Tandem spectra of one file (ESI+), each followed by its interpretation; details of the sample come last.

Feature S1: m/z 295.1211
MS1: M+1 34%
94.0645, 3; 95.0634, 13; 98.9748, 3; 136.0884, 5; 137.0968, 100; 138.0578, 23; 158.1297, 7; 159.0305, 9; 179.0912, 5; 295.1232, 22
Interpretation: Unknown. It comes off at 3.5 min.

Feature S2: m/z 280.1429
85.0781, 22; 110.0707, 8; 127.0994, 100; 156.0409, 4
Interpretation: Ion C17H18N3O+; neutral C17H17N3O, RDBE 11; structure open. It comes off at 3.7 min.
Peak assignments: 85.0781: C4H9N2+; 110.0707: C5H8N3+

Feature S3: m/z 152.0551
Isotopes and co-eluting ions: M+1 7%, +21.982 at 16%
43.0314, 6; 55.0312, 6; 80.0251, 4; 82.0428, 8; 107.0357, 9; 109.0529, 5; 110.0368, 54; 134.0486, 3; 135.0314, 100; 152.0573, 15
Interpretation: Neutral formula C5H5N5O ([M+H]+); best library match guanine, SMILES Nc1nc(=O)c2[nH]cnc2[nH]1. Ambiguous: Isoguanine (Nc1nc(=O)[nH]c2nc[nH]c12) fits too. Compound class: Organoheterocyclic compounds / Imidazopyrimidines. It comes off at 3.5 min.
Peak assignments: 80.0251: C3H2N3+ (C2H4N2O lost); 107.0357: C4H3N4+ (CH3NO lost); 109.0529: C4H5N4+ (HNCO lost); 110.0368: C4H4N3O+ (CH2N2 lost); 135.0314: C5H3N4O+ (NH3 lost); 152.0573: C5H6N5O+ precursor

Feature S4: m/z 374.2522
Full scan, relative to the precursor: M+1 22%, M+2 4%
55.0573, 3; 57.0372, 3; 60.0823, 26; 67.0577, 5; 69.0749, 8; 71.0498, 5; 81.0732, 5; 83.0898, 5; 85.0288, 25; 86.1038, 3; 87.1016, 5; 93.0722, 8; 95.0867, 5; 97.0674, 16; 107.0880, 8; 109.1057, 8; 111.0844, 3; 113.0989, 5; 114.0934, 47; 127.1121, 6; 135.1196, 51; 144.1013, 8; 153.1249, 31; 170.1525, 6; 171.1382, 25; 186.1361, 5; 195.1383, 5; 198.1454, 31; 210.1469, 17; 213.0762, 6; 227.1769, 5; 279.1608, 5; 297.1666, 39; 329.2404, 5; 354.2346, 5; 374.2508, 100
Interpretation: acylcarnitine; CAR 12:1;O2; C19H35NO6; [M+H]+. The places of the oxygens and of any double bond are not determined. It comes off at 3.6 min.
Peak assignments: 60.0823: C3H10N+; 71.0498: C4H7O+; 85.0288: C4H5O2+; 93.0722: C7H9+; 95.0867: C7H11+; 114.0934: C6H12NO+; 127.1121: C8H15O+; 171.1382: C10H19O2+; 195.1383: C12H19O2+; 279.1608: C16H23O4+ (C3H13NO2 lost)

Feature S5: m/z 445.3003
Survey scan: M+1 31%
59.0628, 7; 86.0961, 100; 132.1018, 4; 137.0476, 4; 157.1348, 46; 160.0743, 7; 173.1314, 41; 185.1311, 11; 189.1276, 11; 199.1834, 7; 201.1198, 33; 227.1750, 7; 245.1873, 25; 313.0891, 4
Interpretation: Likely formula C21H40N4O6 ([M+H]+, ion C21H41N4O6+). Confidence 0.92. It comes off at 3.6 min.
Peak assignments: 86.0961: C5H12N+; 137.0476: C5H5N4O+; 157.1348: C8H17N2O+; 173.1314: C8H17N2O2+; 185.1311: C9H17N2O2+; 199.1834: C11H23N2O+; 245.1873: C12H25N2O3+

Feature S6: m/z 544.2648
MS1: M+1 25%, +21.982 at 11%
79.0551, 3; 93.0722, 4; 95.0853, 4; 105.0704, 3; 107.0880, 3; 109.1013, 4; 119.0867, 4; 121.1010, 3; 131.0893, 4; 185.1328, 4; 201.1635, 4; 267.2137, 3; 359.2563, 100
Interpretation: Ion formula C26H43NO9P+; adduct and structure open. Likely class: Glycerophospholipids. Confidence 1.00. It comes off at 3.6 min.
Peak assignments: 93.0722: C7H9+; 95.0853: C7H11+; 109.1013: C8H13+; 201.1635: C15H21+

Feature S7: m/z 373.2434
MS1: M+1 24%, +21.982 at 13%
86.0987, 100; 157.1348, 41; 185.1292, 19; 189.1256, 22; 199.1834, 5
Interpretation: Likely formula C17H32N4O5 ([M+H]+, ion C17H33N4O5+). Likely class: Polypeptides. Confidence 0.98. It comes off at 3.6 min.
Peak assignments: 86.0987: C5H12N+; 157.1348: C8H17N2O+; 185.1292: C9H17N2O2+; 189.1256: C8H17N2O3+; 199.1834: C11H23N2O+

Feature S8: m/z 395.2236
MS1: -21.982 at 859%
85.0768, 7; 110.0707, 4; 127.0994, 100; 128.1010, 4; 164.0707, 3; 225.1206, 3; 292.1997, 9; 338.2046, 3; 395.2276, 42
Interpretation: Likely formula C17H32N4O5 ([M+Na]+, ion C17H32N4NaO5+). Likely class: Polypeptides. Another ion of the same compound would help confirm this. Confidence 0.91. It comes off at 3.6 min.
Peak assignments: 85.0768: C4H9N2+; 127.0994: C5H11N4+; 292.1997: C14H27N3NaO2+; 395.2276: C17H32N4NaO5+ precursor

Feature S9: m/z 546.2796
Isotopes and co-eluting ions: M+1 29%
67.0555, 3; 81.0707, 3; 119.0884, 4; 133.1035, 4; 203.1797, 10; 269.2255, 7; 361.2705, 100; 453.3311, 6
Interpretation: Ion formula C26H45NO9P+; adduct and structure open. Likely class: Glycerophospholipids. Confidence 0.99. It comes off at 3.6 min.
Peak assignments: 133.1035: C10H13+; 203.1797: C15H23+

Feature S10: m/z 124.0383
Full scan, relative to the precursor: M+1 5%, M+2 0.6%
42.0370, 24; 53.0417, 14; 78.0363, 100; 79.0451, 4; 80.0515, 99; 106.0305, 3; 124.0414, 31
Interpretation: Level 2: nicotinic acid | C6H5NO2 | [M+H]+ | c1(C(=O)O)cccnc1. Class: Organoheterocyclic compounds > Pyridines and derivatives. It comes off at 3.4 min.
Peak assignments: 80.0515: C5H6N+ (CO2 lost); 106.0305: C6H4NO+ (H2O lost); 124.0414: C6H6NO2+ precursor

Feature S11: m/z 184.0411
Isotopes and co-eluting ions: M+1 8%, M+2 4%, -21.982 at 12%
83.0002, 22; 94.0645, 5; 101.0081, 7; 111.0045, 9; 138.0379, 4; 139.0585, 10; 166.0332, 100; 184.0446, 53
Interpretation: Precursor ion composition C8H10NO2S+; no structure assigned. It comes off at 3.5 min.
Peak assignments: 94.0645: C6H8N+ (C2H2O2S lost); 166.0332: C8H8NOS+ (H2O lost); 184.0446: C8H10NO2S+ precursor

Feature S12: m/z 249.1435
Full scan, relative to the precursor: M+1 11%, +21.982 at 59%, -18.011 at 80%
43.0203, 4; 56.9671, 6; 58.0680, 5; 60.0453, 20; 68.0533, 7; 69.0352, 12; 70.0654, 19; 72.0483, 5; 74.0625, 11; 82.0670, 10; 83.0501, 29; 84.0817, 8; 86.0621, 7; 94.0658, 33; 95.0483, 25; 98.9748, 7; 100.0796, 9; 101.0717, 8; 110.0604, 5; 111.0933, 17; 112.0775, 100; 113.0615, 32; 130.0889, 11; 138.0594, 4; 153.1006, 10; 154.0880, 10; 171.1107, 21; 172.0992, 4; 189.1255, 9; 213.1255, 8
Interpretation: Likely formula C10H20N2O5 ([M+H]+, ion C10H21N2O5+). Likely class: Carboxylic acids and derivatives. Confidence 0.90. It comes off at 3.6 min.
Peak assignments: 60.0453: C2H6NO+; 69.0352: C4H5O+; 70.0654: C4H8N+; 82.0670: C5H8N+; 83.0501: C5H7O+; 84.0817: C5H10N+; 86.0621: C4H8NO+; 94.0658: C6H8N+; 95.0483: C6H7O+; 101.0717: C4H9N2O+; 110.0604: C6H8NO+; 111.0933: C6H11N2+; 112.0775: C6H10NO+; 113.0615: C6H9O2+; 130.0889: C6H12NO2+; 154.0880: C8H12NO2+ (C2H9NO3 lost); 189.1255: C8H17N2O3+ (C2H4O2 lost); 213.1255: C10H17N2O3+ (2 H2O lost)

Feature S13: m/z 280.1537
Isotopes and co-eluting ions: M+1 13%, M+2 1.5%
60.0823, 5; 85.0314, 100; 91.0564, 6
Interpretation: Level 2: Phenylacetyl-carnitine | C15H22NO4 | [M]+ | C[N+](C)(C)CC(CC(=O)O)OC(=O)Cc1ccccc1 Stereochemistry is not determined. It comes off at 3.6 min.
Peak assignments: 60.0823: C3H10N+ protonated trimethylamine; 91.0564: C7H7+ benzyl/tropylium

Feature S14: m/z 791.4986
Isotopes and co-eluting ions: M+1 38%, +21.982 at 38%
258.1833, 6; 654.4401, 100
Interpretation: No annotation. It comes off at 3.5 min.

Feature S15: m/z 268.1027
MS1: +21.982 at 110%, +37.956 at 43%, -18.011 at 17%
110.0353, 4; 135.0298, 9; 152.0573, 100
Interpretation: 2'-Deoxyguanosine, C10H13N5O4, [M+H]+, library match (level 2). SMILES N=c1nc(O)c2ncn(C3CC(O)C(CO)O3)c2[nH]1. (Nucleosides, nucleotides, and analogues / Purine nucleosides). It comes off at 3.6 min.
Peak assignments: 110.0353: C4H4N3O+; 135.0298: C5H3N4O+; 152.0573: C5H6N5O+ (*n1cnc2c(O)nc(=N)[nH]c21)

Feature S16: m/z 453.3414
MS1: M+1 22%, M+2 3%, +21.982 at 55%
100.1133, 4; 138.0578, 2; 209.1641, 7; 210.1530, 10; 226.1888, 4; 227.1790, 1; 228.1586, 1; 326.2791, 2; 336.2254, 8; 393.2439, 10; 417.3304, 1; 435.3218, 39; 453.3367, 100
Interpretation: No annotation. It comes off at 3.5 min.

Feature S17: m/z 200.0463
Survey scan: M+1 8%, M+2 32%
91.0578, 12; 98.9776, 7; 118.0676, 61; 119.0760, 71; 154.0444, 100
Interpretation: Fenclonine, C9H10ClNO2, [M+H]+, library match (level 2). SMILES NC(Cc1ccc(Cl)cc1)C(=O)O. (Carboxylic acids and derivatives). It comes off at 3.7 min.
Peak assignments: 118.0676: C8H8N+ (CH3ClO2 lost); 154.0444: C8H9ClN+ (CH2O2 lost)

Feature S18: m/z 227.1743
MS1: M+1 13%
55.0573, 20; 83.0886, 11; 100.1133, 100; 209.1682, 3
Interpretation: Ion formula C12H23N2O2+; adduct and structure open. Confidence 0.99. It comes off at 3.6 min.
Peak assignments: 100.1133: C6H14N+
Ranked candidates for C12H22N2O2 [M+H]+: 1,8-diazacyclotetradecane-2,7-dione, O=C1CCCCC(=O)NCCCCCCN1 (0.37); not listed (0.63)

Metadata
Organism: Haliotis discus hannai
Acquired on: ABI Sciex 5600 TripleTOF
Acclimation: 30 °C for 62 days
Treatment: 31 °C acute heat for 3 hours
Material: hepatopancreas
Method: positive ion mode, HILIC
Sample metadata: heat exposure: group H exposure to 31°C for 3hours; chromatography: HILIC; Acquity UPLC BEH Amide (100 x 2.1mm, 1.7µm)
Project: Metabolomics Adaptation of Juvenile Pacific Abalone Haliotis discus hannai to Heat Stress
